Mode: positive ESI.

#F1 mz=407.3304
201.1634 100 C15H21+
187.1480 62 C14H19+
407.3305 58 precursor
205.1586 56 C14H21O+
173.1321 35 C13H17+
119.0854 30 C9H11+
159.1168 30 C12H15+
95.0855 29 C7H11+
145.1010 28 C11H13+
121.1010 25 C9H13+
107.0854 24 C8H11+
177.1633 21 C13H21+
189.1638 20 C14H21+
175.1482 19 C13H19+
133.1008 19 C10H13+
109.1011 16 C8H13+
81.0701 15 C6H9+
213.1638 15 C16H21+ (loss of C13H22O)
161.1323 15 C12H17+
149.1323 14 C11H17+
147.1167 14 C11H15+
135.1164 13 C10H15+
131.0852 12 C10H11+
185.1320 12 C14H17+
207.1740 12 C14H23O+
105.0697 12 C8H9+
199.1480 12 C15H19+
163.1115 12 C11H15O+
What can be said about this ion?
The ion is C29H43O+. Confidence 0.97. Observed at 5.6 min.

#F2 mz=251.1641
251.1635 100 precursor
195.1014 99 C11H15O3+ (loss of C4H8)
57.0703 70 C4H9+ (loss of C11H14O3)
139.0388 20 C7H7O3+ (loss of C8H16)
81.0700 20 C6H9+ (loss of C9H14O3)
95.0854 18 C7H11+ (loss of C8H12O3)
67.0546 14 C5H7+ (loss of C10H16O3)
109.1011 13 C8H13+ (loss of C7H10O3)
93.0699 9 C7H9+ (loss of C8H14O3)
107.0855 8 C8H11+ (loss of C7H12O3)
121.1011 8 C9H13+ (loss of C6H10O3)
123.1166 7 C9H15+ (loss of C6H8O3)
135.1168 6 C10H15+ (loss of C5H8O3)
149.0963 5 C10H13O+ (loss of C5H10O2)
69.0702 4 C5H9+ (loss of C10H14O3)
233.1897 4
149.1325 4
79.0543 4
133.1011 4
71.0859 3
119.0854 3
233.1534 3
191.1798 3
147.1170 3
131.0859 3
177.0911 3
105.0703 3
95.0494 3
Best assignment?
C15H23O3+; most likely C15H22O3 as [M+H]+. No structure assigned. Confidence 0.99. Observed at 5.6 min.
Possible structures for C15H22O3 [M+H]+ (probability): 3,5-Di-Tert-Butyl-4-Hydroxybenzoic Acid, CC(C)(C)c1cc(C(=O)O)cc(C(C)(C)C)c1O (15%); none of these (85%)

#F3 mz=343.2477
57.0703 100 C4H9+
127.1116 79 C8H15O+
125.0960 55 C8H13O+
97.1011 53 C7H13+
55.0547 34 C4H7+
107.0854 26 C8H11+
109.1012 24 C8H13+
79.0544 24 C6H7+
83.0856 21 C6H11+
67.0545 21 C5H7+
81.0699 17 C6H9+
95.0855 12 C7H11+
143.1066 11 C8H15O2+
69.0701 9 C5H9+
119.0854 6 C9H11+
145.1008 6 C11H13+ (loss of C8H22O5)
83.0492 6 C5H7O+
105.0699 6 C8H9+
325.2169 6
133.1011 6 C10H13+
189.1273 6
201.1478 6 C11H21O3+ (loss of C8H14O2)
121.1007 6 C9H13+
147.1169 5 C11H15+ (loss of C8H20O5)
57.0339 5 C3H5O+
199.1321 5 C11H19O3+ (loss of C8H16O2)
93.0698 5 C7H9+
131.0852 5 C10H11+
Which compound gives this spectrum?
The ion is C19H35O5+. Confidence 1.00. Observed at 5.7 min.

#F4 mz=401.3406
401.3423 100 precursor
383.3311 67 C27H43O+ (loss of H2O)
109.1011 52 C8H13+
81.0699 45 C6H9+
95.0855 40 C7H11+
83.0856 34 C6H11+
365.3205 31 C27H41+ (loss of 2 H2O)
135.1166 31 C10H15+
107.0854 31 C8H11+
149.1323 30 C11H17+
147.1166 30 C11H15+
161.1319 26 C12H17+
121.1013 25 C9H13+
159.1173 23 C12H15+
215.1799 23 C16H23+ (loss of C11H22O2)
187.0238 23
133.1013 21 C10H13+
175.1476 20 C13H19+
69.0702 20 C5H9+
255.2109 19 C19H27+ (loss of C8H18O2)
203.1795 19 C15H23+ (loss of C12H22O2)
163.1481 19 C12H19+
93.0698 19 C7H9+
97.1011 18 C7H13+
169.0130 17
201.1630 17 C15H21+
67.0545 17 C5H7+
119.0854 17 C9H11+
Best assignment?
The ion is C27H45O2+. Confidence 0.99. Observed at 5.9 min.
Possible structures (probability): CC(CCCC(C)C(O)(O)O)C1CCC2C3CC=C4CCCCC4(C)C3CCC12C as [M+H-H2O]+ (6%); 24-oxocholest-25-en-3beta-ol, C=C(C)C(=O)CCC(C)C1CCC2C3CCC4CC(O)CCC4(C)C3CCC12C as [M+H]+ (5%); 25-epoxycholesterol, CC(CCC1OC1(C)C)C1CCC2C3CC=C4CC(O)CCC4(C)C3CCC12C as [M+H]+ (3%); none of these (86%)

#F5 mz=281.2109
281.2109 100 precursor
263.2004 71 C17H27O2+ (loss of H2O)
151.1116 54 C10H15O+ (loss of C7H14O2)
71.0858 40 C5H11+
99.0803 30
67.0545 20 C5H7+
109.1011 20 C8H13+ (loss of C9H16O3)
137.0959 19 C9H13O+ (loss of C8H16O2)
93.0698 16 C7H9+ (loss of C10H20O3)
95.0490 15 C6H7O+ (loss of C11H22O2)
95.0855 15 C7H11+ (loss of C10H18O3)
81.0700 15 C6H9+
107.0854 12 C8H11+ (loss of C9H18O3)
79.0543 11 C6H7+
97.1011 10 C7H13+ (loss of C10H16O3)
81.0336 9
83.0856 9 C6H11+ (loss of C11H18O3)
55.0547 9 C4H7+
119.0855 8 C9H11+ (loss of C8H18O3)
147.1167 8 C11H15+ (loss of C6H14O3)
165.1274 8
91.0542 8 C7H7+ (loss of C10H22O3)
149.0960 7 C10H13O+ (loss of C7H16O2)
69.0701 7 C5H9+
121.1011 7 C9H13+ (loss of C8H16O3)
125.0959 7 C8H13O+ (loss of C9H16O2)
105.0697 6 C8H9+ (loss of C9H20O3)
133.1009 6 C10H13+ (loss of C7H16O3)
Identity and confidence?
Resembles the [M+H-2H2O]+ spectrum of FA 18:2;O3 (m/z 293.2111); the precursor differs by -C. That gives C17H29O3+. The formula is firmer than the structure. Observed at 5.7 min.

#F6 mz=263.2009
149.0960 100 C10H13O+ (loss of C7H14O)
95.0855 58 C7H11+ (loss of C10H16O2)
81.0700 52 C6H9+ (loss of C11H18O2)
109.1011 42 C8H13+ (loss of C9H14O2)
121.1011 41 C9H13+ (loss of C8H14O2)
245.2260 36
67.0545 33 C5H7+ (loss of C12H20O2)
107.0855 29 C8H11+ (loss of C9H16O2)
95.0490 27 C6H7O+ (loss of C11H20O)
263.2007 26 precursor
147.1167 24 C11H15+ (loss of C6H12O2)
133.1013 24 C10H13+ (loss of C7H14O2)
93.0698 23 C7H9+ (loss of C10H18O2)
123.1166 22 C9H15+ (loss of C8H12O2)
135.1166 21 C10H15+ (loss of C7H12O2)
119.0854 21 C9H11+ (loss of C8H16O2)
149.1323 18 C11H17+ (loss of C6H10O2)
57.0703 18 C4H9+
69.0702 18 C5H9+ (loss of C12H18O2)
161.1326 14 C12H17+ (loss of C5H10O2)
79.0543 14 C6H7+ (loss of C11H20O2)
105.0698 13 C8H9+ (loss of C9H18O2)
83.0855 12 C6H11+ (loss of C11H16O2)
163.1479 12 C12H19+ (loss of C5H8O2)
91.0541 11 C7H7+ (loss of C10H20O2)
85.0648 11 C5H9O+ (loss of C12H18O)
175.1481 10 C13H19+ (loss of C4H8O2)
71.0857 10
Best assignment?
Level 3: related to the [M+H]+ ion of b-Caryophyllene oxide, C=C1CCC2OC2(C)CCC2C1CC2(C)C, with +C2H2O (+42.0106 Da). Ion C17H27O2+, neutral C17H26O2. The scaffold is a hypothesis. Observed at 5.8 min.

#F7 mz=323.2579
277.2524 100 C19H33O+ (loss of CH2O2)
69.0702 86 C5H9+
135.1167 78 C10H15+ (loss of C10H20O3)
305.2470 55 C20H33O2+ (loss of H2O)
149.1323 54 C11H17+ (loss of C9H18O3)
95.0855 52 C7H11+
81.0700 47 C6H9+
323.2588 40 precursor
109.1011 38 C8H13+
83.0856 34 C6H11+
99.0805 31 C6H11O+
121.1011 29 C9H13+
259.2425 28 C19H31+ (loss of CH2O2 + H2O)
107.0855 25 C8H11+
163.1480 24 C12H19+ (loss of C8H16O3)
181.1220 24 C11H17O2+ (loss of C9H18O)
57.0704 23 C4H9+
287.2359 23 C20H31O+ (loss of 2 H2O)
177.1636 19 C13H21+ (loss of C7H14O3)
97.1011 19 C7H13+
125.1325 19 C9H17+ (loss of C11H18O3)
67.0545 18 C5H7+
143.1434 17 C9H19O+ (loss of C11H16O2)
85.0649 17 C5H9O+
93.0698 17 C7H9+
123.1167 15 C9H15+
133.1009 15 C10H13+ (loss of C10H22O3)
55.0547 13 C4H7+
Best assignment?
C20H35O3+; most likely C20H34O3 as [M+H]+. No structure assigned. Confidence 0.87. Observed at 6.0 min.
Possible structures for C20H34O3 [M+H]+ (probability): Imbricatolic Acid, C=C1CCC2C(C)(C(=O)O)CCCC2(C)C1CCC(C)CCO (13%); none of these (87%)

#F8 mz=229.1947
229.1949 100 precursor
173.1322 12 C13H17+ (loss of C4H8)
133.1010 11 C10H13+ (loss of C7H12)
135.1166 10 C10H15+ (loss of C7H10)
95.0854 9 C7H11+ (loss of C10H14)
147.1167 9 C11H15+ (loss of C6H10)
121.1011 9 C9H13+ (loss of C8H12)
159.1167 8 C12H15+ (loss of C5H10)
119.0854 8 C9H11+ (loss of C8H14)
81.0700 8 C6H9+ (loss of C11H16)
107.0854 7 C8H11+ (loss of C9H14)
187.1478 7 C14H19+ (loss of C3H6)
145.1010 7 C11H13+ (loss of C6H12)
105.0697 6 C8H9+ (loss of C9H16)
93.0698 6 C7H9+ (loss of C10H16)
149.1325 4 C11H17+ (loss of C6H8)
109.1010 4 C8H13+ (loss of C9H12)
131.0854 4 C10H11+ (loss of C7H14)
201.1633 4 C15H21+ (loss of C2H4)
211.1479 4
67.0545 2 C5H7+ (loss of C12H18)
91.0542 2 C7H7+ (loss of C10H18)
161.1323 2 C12H17+ (loss of C5H8)
79.0544 2 C6H7+ (loss of C11H18)
117.0697 2 C9H9+ (loss of C8H16)
169.1008 1
83.0855 1 C6H11+ (loss of C11H14)
185.1322 1 C14H17+ (loss of C3H8)
Identity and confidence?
The ion is C17H25+. Confidence 0.99. Observed at 5.8 min.

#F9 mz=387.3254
387.3257 100 precursor
95.0855 71 C7H11+
81.0700 61 C6H9+
109.1011 61 C8H13+
135.1167 59 C10H15+
129.0909 54 C7H13O2+
149.1323 54 C11H17+
121.1012 48 C9H13+
97.1012 47 C7H13+
107.0854 46 C8H11+
351.3037 45
93.0699 45 C7H9+
125.0960 44 C8H13O+
215.1799 44 C16H23+ (loss of C10H20O2)
83.0855 43 C6H11+
147.1167 42 C11H15+
369.3150 41 C26H41O+ (loss of H2O)
161.1326 38 C12H17+
189.1119 35
159.1169 34 C12H15+
189.1635 34 C14H21+ (loss of C12H22O2)
133.1010 34 C10H13+
119.0855 32 C9H11+
163.1483 29 C12H19+
203.1788 28 C15H23+ (loss of C11H20O2)
145.1009 25 C11H13+
175.1482 25 C13H19+
229.1951 24 C17H25+ (loss of C9H18O2)
What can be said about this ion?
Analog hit: 24(S)-hydroxycholesterol | CC(C)C(O)CCC(C)C1CCC2C3CC=C4CC(O)CCC4(C)C3CCC12C | [M+H-H2O]+ | delta +1.9793 | +O -CH2. That gives C26H43O2+. The scaffold is a hypothesis. Observed at 5.6 min.

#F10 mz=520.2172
149.0596 100 C9H9O2+
105.0334 13 C7H5O+
193.0857 11 C11H13O3+
99.0440 5 C5H7O2+
337.1278 3
184.0731 3
293.1018 2
Annotation?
C26H34NO10+; most likely C26H30O10 as [M+NH4]+. No structure assigned. Confidence 0.97. Observed at 6.0 min.
Possible structures for C26H30O10 [M+NH4]+ (probability): O=C(CCC(=O)OCCOCCOC(=O)c1ccccc1)OCCOCCOC(=O)c1ccccc1 (in silico) (23%); none of these (77%)

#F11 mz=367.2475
293.2108 100 C18H29O3+ (loss of C3H6O2)
275.2001 78 C18H27O2+ (loss of C3H8O3)
151.1118 53 C10H15O+
180.9894 53
177.1270 41 C12H17O+ (loss of C9H18O4)
71.0857 34
367.2459 33 precursor
99.0803 29
95.0855 24 C7H11+
107.0854 22 C8H11+
125.0961 22 C8H13O+
97.1012 21 C7H13+
81.0700 21 C6H9+
67.0546 18 C5H7+
93.0698 17 C7H9+
95.0491 17 C6H7O+
109.1010 15 C8H13+
79.0544 14 C6H7+
159.1166 13 C12H15+
133.1009 13 C10H13+
121.1008 12 C9H13+
91.0540 12 C7H7+
119.0854 11 C9H11+
162.9791 11
152.9946 10
247.2054 10
135.1166 10 C10H15+
69.0701 10 C5H9+
What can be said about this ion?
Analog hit: FA 18:2;O3 | [M+H-H2O]+ | delta +56.0262 | +C3H4O. That gives C21H35O5+. The formula is firmer than the structure. Observed at 5.7 min.

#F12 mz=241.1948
241.1949 100 precursor
173.1324 32 C13H17+ (loss of C5H8)
185.1323 30 C14H17+ (loss of C4H8)
199.1478 26 C15H19+ (loss of C3H6)
171.1167 22 C13H15+ (loss of C5H10)
143.0854 13 C11H11+ (loss of C7H14)
131.0853 13 C10H11+ (loss of C8H14)
129.0698 11 C10H9+ (loss of C8H16)
157.1011 11 C12H13+ (loss of C6H12)
117.0697 11 C9H9+ (loss of C9H16)
147.1165 7 C11H15+ (loss of C7H10)
145.1007 7 C11H13+ (loss of C7H12)
159.1165 7 C12H15+ (loss of C6H10)
81.0701 5 C6H9+ (loss of C12H16)
57.0702 5 C4H9+ (loss of C14H16)
161.1326 5 C12H17+ (loss of C6H8)
93.0698 5 C7H9+ (loss of C11H16)
95.0855 5 C7H11+ (loss of C11H14)
69.0700 4 C5H9+ (loss of C13H16)
105.0696 4 C8H9+ (loss of C10H16)
107.0854 4 C8H11+ (loss of C10H14)
121.1010 3 C9H13+ (loss of C9H12)
71.0857 3 C5H11+ (loss of C13H14)
55.0546 3 C4H7+ (loss of C14H18)
79.0543 3 C6H7+ (loss of C12H18)
133.1016 2 C10H13+ (loss of C8H12)
83.0854 2 C6H11+ (loss of C12H14)
119.0856 2 C9H11+ (loss of C9H14)
Best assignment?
The ion is C18H25+. Confidence 0.99. Observed at 5.7 min.

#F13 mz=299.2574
299.2578 100 precursor
57.0703 73 C4H9+
71.0858 56 C5H11+
95.0854 39 C7H11+
85.1012 37 C6H13+
57.0340 28 C3H5O+
81.0700 27 C6H9+
69.0702 22 C5H9+
109.1012 20 C8H13+ (loss of C10H22O3)
83.0856 17 C6H11+
67.0546 14 C5H7+
123.1167 10 C9H15+ (loss of C9H20O3)
243.2315 9 C15H31O2+ (loss of C3H4O)
97.1011 9 C7H13+
55.0546 7 C4H7+
253.1941 7
103.0752 5 C5H11O2+ (loss of C13H24O)
111.1169 5 C8H15+ (loss of C10H20O3)
137.1320 5 C10H17+ (loss of C8H18O3)
89.0596 5
225.2222 4
159.1170 3 C12H15+ (loss of C6H20O3)
125.1324 3
117.0908 3
145.1006 3
93.0698 2
197.1323 2
133.1009 2
What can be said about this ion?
The ion is C18H35O3+. Confidence 1.00. Observed at 5.8 min.

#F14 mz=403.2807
145.0607 100 C5H9N2O3+
106.0499 36 C3H8NO3+
385.2722 23
298.2369 20 C17H32NO3+ (loss of C3H7NO3)
223.2053 17 C15H27O+ (loss of C5H12N2O5)
403.2849 16
367.2608 15
116.0342 12 C4H6NO3+
113.9636 11
69.0702 9 C5H9+
211.9307 8
121.1010 7 C9H13+
259.1351 7
109.1014 7 C8H13+
252.2324 7 C16H30NO+ (loss of C4H9NO5)
187.0710 6 C7H11N2O4+
95.0853 6 C7H11+
131.9743 6
60.0448 6 C2H6NO+
135.1163 6 C10H15+
270.2428 6 C16H32NO2+ (loss of C4H7NO4)
105.0698 6 C8H9+
81.0699 6 C6H9+
163.0717 6 C5H11N2O4+
97.0650 5 C6H9O+
97.1011 5 C7H13+
125.0959 5 C8H13O+
107.0855 5 C8H11+
Best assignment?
C20H39N2O6+; most likely C20H38N2O6 as [M+H]+. No structure assigned. Confidence 0.96. Observed at 5.7 min.
Possible structures for C20H38N2O6 [M+H]+ (probability): CC(C)CCCCCCCCCC(O)CC(=O)NCC(=O)NC(CO)C(=O)O (in silico) (12%); CCCCCCCCCCCCC(O)CC(=O)NCC(=O)NC(CO)C(=O)O (in silico) (6%); none of these (82%)

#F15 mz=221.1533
161.1323 100 C12H17+ (loss of C2H4O2)
221.1534 69 precursor
107.0854 38 C8H11+ (loss of C6H10O2)
203.1429 34 C14H19O+ (loss of H2O)
119.0854 21 C9H11+ (loss of C5H10O2)
159.1167 18 C12H15+ (loss of C2H6O2)
175.1479 17 C13H19+ (loss of CH2O2)
105.0698 17 C8H9+ (loss of C6H12O2)
185.1322 17 C14H17+ (loss of 2 H2O)
81.0699 17 C6H9+ (loss of C8H12O2)
93.0698 17 C7H9+ (loss of C7H12O2)
133.1010 12 C10H13+ (loss of C4H8O2)
165.0909 11 C10H13O2+ (loss of C4H8)
95.0855 9 C7H11+ (loss of C7H10O2)
121.1011 9 C9H13+ (loss of C5H8O2)
161.0962 7 C11H13O+ (loss of C3H8O)
147.0804 7 C10H11O+ (loss of C4H10O)
69.0701 6 C5H9+ (loss of C9H12O2)
143.0854 6 C11H11+ (loss of C3H10O2)
175.1120 5 C12H15O+ (loss of C2H6O)
127.0752 5 C7H11O2+ (loss of C7H10)
79.0543 5 C6H7+ (loss of C8H14O2)
147.1167 5 C11H15+ (loss of C3H6O2)
85.0648 5
91.0541 4 C7H7+ (loss of C7H14O2)
109.0647 4 C7H9O+ (loss of C7H12O)
157.1012 4 C12H13+ (loss of C2H8O2)
145.1008 3 C11H13+ (loss of C3H8O2)
Annotation?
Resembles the [M+H-H2O]+ spectrum of Walleminone (C=C1CC(O)C(O)C(C)C(=O)CC2C1CC2(C)C, m/z 235.1693); the precursor differs by -CH2. That gives C14H21O2+. The link is tentative. Observed at 5.8 min.

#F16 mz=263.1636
149.0960 100 C10H13O+ (loss of C6H10O2)
133.0646 47 C9H9O+ (loss of C7H14O2)
81.0700 27 C6H9+ (loss of C10H14O3)
95.0854 26 C7H11+ (loss of C9H12O3)
245.2262 22
109.1011 17 C8H13+ (loss of C8H10O3)
67.0545 15 C5H7+ (loss of C11H16O3)
133.1011 13 C10H13+ (loss of C6H10O3)
121.1009 12 C9H13+ (loss of C7H10O3)
93.0699 11 C7H9+ (loss of C9H14O3)
107.0855 11 C8H11+ (loss of C8H12O3)
161.1323 10 C12H17+ (loss of C4H6O3)
119.0856 9 C9H11+ (loss of C7H12O3)
123.1168 8 C9H15+ (loss of C7H8O3)
135.1167 8 C10H15+ (loss of C6H8O3)
147.1165 8 C11H15+ (loss of C5H8O3)
57.0704 7 C4H9+
85.0647 7 C5H9O+ (loss of C11H14O2)
105.0698 6 C8H9+ (loss of C8H14O3)
69.0702 6 C5H9+ (loss of C11H14O3)
83.0856 6 C6H11+ (loss of C10H12O3)
149.1318 6 C11H17+ (loss of C5H6O3)
79.0544 6 C6H7+ (loss of C10H16O3)
91.0542 5 C7H7+ (loss of C9H16O3)
175.1480 5 C13H19+ (loss of C3H4O3)
163.1484 5 C12H19+ (loss of C4H4O3)
113.0595 5 C6H9O2+ (loss of C10H14O)
189.1633 4 C14H21+ (loss of C2H2O3)
Identity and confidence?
C16H23O3+; most likely C16H22O3 as [M+H]+. No structure assigned. Confidence 0.81. Observed at 5.9 min.

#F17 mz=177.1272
177.1272 100 precursor
159.1167 29 C12H15+ (loss of H2O)
93.0698 22 C7H9+ (loss of C5H8O)
133.1010 16 C10H13+ (loss of C2H4O)
81.0700 15 C6H9+ (loss of C6H8O)
107.0855 13 C8H11+ (loss of C4H6O)
145.0282 13
149.1324 12 C11H17+ (loss of CO)
131.0854 12 C10H11+ (loss of C2H6O)
121.1012 11 C9H13+ (loss of C3H4O)
91.0542 10 C7H7+ (loss of C5H10O)
79.0544 10 C6H7+ (loss of C6H10O)
117.0697 9 C9H9+ (loss of C3H8O)
135.1167 8 C10H15+ (loss of C2H2O)
105.0698 7 C8H9+ (loss of C4H8O)
67.0545 7 C5H7+ (loss of C7H10O)
95.0854 7 C7H11+ (loss of C5H6O)
135.0804 6 C9H11O+ (loss of C3H6)
117.0334 5
149.0956 5 C10H13O+ (loss of C2H4)
121.0646 4 C8H9O+ (loss of C4H8)
119.0853 4 C9H11+ (loss of C3H6O)
107.0490 4 C7H7O+ (loss of C5H10)
95.0491 4 C6H7O+ (loss of C6H10)
97.0648 4 C6H9O+ (loss of C6H8)
69.0701 3 C5H9+ (loss of C7H8O)
109.0648 3 C7H9O+ (loss of C5H8)
83.0856 3 C6H11+ (loss of C6H6O)
Best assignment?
The ion is C12H17O+. Confidence 1.00. Observed at 5.7 min.

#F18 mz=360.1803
106.0498 100
60.0448 50
149.0595 25 C9H9O2+
150.0630 16
88.0393 11
105.0335 4 C7H5O+
342.2618 3
81.0698 3
69.0700 2
227.0532 2
83.0858 2
103.8641 2
95.8745 1
93.0703 1
95.0863 1
What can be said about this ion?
Best ion formula, uncertain: C20H26NO5+. This ion alone may not settle the call. Confidence 0.80. Observed at 5.9 min.

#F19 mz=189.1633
189.1636 100 precursor
95.0855 31 C7H11+ (loss of C7H10)
133.1010 30 C10H13+ (loss of C4H8)
107.0854 21 C8H11+ (loss of C6H10)
81.0700 21 C6H9+ (loss of C8H12)
147.1167 16 C11H15+ (loss of C3H6)
93.0699 15 C7H9+ (loss of C7H12)
119.0854 15 C9H11+ (loss of C5H10)
105.0698 12 C8H9+ (loss of C6H12)
109.1011 11 C8H13+ (loss of C6H8)
161.1324 11 C12H17+ (loss of C2H4)
91.0542 5 C7H7+ (loss of C7H14)
121.1011 5 C9H13+ (loss of C5H8)
67.0545 3 C5H7+ (loss of C9H14)
79.0543 3 C6H7+ (loss of C8H14)
171.1167 3
145.1009 3 C11H13+ (loss of C3H8)
143.0852 2
55.0546 2 C4H7+ (loss of C10H14)
69.0701 1 C5H9+ (loss of C9H12)
97.1012 1
147.0802 1
131.0853 1
123.1167 1
156.0932 1
83.0856 1
133.0649 1
161.0964 1
Identity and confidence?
The ion is C14H21+. Confidence 1.00. Observed at 5.8 min.

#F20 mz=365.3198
365.3198 100 precursor
255.2105 15 C19H27+ (loss of C8H14)
95.0855 14 C7H11+
109.1012 14 C8H13+
81.0700 13 C6H9+
69.0702 10 C5H9+
107.0854 10 C8H11+
159.1168 10 C12H15+
147.1167 9 C11H15+
145.1010 8 C11H13+
283.2417 8 C21H31+ (loss of C6H10)
213.1635 8 C16H21+ (loss of C11H20)
253.1947 8 C19H25+ (loss of C8H16)
227.1794 7 C17H23+ (loss of C10H18)
135.1167 7 C10H15+
121.1011 7 C9H13+
93.0699 7 C7H9+
215.1794 7 C16H23+ (loss of C11H18)
149.1323 6 C11H17+
201.1634 6 C15H21+ (loss of C12H20)
173.1321 6 C13H17+ (loss of C14H24)
163.1479 6 C12H19+
133.1011 6 C10H13+
119.0855 6 C9H11+
269.2265 5 C20H29+ (loss of C7H12)
229.1951 5 C17H25+ (loss of C10H16)
105.0698 5 C8H9+
161.1323 5 C12H17+
Best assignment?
The ion is C27H41+. Class: Steroids and steroid derivatives. Confidence 0.99. Observed at 5.9 min.

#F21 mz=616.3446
313.2734 100 C19H37O3+
188.0916 39 C8H14NO4+
122.0600 22 C7H8NO+
152.0705 14 C8H10NO2+
140.0709 13 C7H10NO2+
532.3071 11
220.0374 10 C7H11NO5P+
57.0704 8 C4H9+
514.2905 7
71.0857 7 C5H11+
170.0813 7 C8H12NO3+
85.1013 6 C6H13+
95.0854 5 C7H11+
89.0597 5 C4H9O2+
106.0652 5 C7H8N+
81.0700 5 C6H9+
83.0855 4 C6H11+
134.0598 4 C8H8NO+
95.0490 4 C6H7O+
109.1008 4
67.0544 3
123.1168 3
97.1012 3
206.1013 3
99.0439 3
79.0543 3
544.3027 3
294.0722 2
What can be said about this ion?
C27H55NO12P+; most likely C27H54NO12P as [M+H]+. No structure assigned. Confidence 0.94. Observed at 6.1 min.
Possible structures for C27H54NO12P [M+H]+ (probability): CCCCCCCCCCCCCCCC(=O)OCC(O)COP(=O)(O)OCCNCC1(O)OCC(O)C(O)C1O (24%); CCCCCCCCCCCCCCCC(=O)OC(CO)COP(=O)(O)OCCNCC1(O)OCC(O)C(O)C1O (9%); none of these (67%)

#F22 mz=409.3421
84.0808 100 C5H10N+
409.3422 16 precursor
130.0861 11 C6H12NO2+
346.3100 7 C23H40NO+ (loss of CH5NO2)
147.1126 6 C6H15N2O2+
129.1021 3
Best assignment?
C24H45N2O3+; most likely C24H44N2O3 as [M+H]+. No structure assigned. Confidence 0.99. Observed at 6.0 min.

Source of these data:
Source given for the study: environmental samples
MS platform: Q Exactive
Study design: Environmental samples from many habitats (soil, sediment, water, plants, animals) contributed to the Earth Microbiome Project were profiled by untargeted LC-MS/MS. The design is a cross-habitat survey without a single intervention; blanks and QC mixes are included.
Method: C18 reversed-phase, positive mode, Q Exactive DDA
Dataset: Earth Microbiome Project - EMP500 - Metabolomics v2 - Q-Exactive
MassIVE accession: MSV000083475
